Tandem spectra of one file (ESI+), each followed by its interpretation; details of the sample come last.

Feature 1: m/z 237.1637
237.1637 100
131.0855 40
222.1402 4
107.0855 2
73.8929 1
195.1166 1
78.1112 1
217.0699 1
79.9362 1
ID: The ion is C18H21+. (p = 0.99). Observed at 5.6 min. Energy setting: 21.
Peaks: m/z 107.0855 C8H11+; m/z 131.0855 C10H11+; m/z 222.1402 C17H18+•; m/z 237.1637 precursor

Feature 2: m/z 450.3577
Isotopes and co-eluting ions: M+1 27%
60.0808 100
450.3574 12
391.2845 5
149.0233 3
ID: The ion is C27H48NO4+. (p = 0.97). Observed at 5.7 min. Energy setting: 21.
Peaks: m/z 60.0808 C3H10N+; m/z 391.2845 C24H39O4+ loss of C3H9N; m/z 450.3574 precursor

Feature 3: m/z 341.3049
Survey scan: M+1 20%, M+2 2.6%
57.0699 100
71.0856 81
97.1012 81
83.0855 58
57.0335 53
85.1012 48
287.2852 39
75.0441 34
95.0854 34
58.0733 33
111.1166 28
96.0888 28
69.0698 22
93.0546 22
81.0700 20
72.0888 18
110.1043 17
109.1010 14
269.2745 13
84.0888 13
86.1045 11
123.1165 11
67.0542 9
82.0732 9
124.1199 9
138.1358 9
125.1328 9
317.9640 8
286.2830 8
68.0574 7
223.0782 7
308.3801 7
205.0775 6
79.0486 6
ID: The ion is C21H41O3+. (p = 0.99). Observed at 5.7 min. Energy setting: 21.
Peaks: m/z 57.0335 C3H5O+; m/z 57.0699 C4H9+; m/z 67.0542 C5H7+; m/z 69.0698 C5H9+; m/z 71.0856 C5H11+; m/z 75.0441 C3H7O2+; m/z 81.0700 C6H9+; m/z 83.0855 C6H11+; m/z 85.1012 C6H13+; m/z 93.0546 C3H9O3+; m/z 95.0854 C7H11+; m/z 97.1012 C7H13+; m/z 109.1010 C8H13+; m/z 111.1166 C8H15+; m/z 123.1165 C9H15+; m/z 125.1328 C9H17+

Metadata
Species: Homo sapiens; human cytomegalovirus
Acquired on: Thermo Orbitrap Exploris 240
Run details: strain: primary human foreskin fibroblasts (HFF); material: cultured primary fibroblast cells; method: positive mode, reversed phase C18; time: 72 hours post infection; treatment: HCMV infection with vehicle (water); sample source: Primary human fibroblast cells (HFF)
Dataset: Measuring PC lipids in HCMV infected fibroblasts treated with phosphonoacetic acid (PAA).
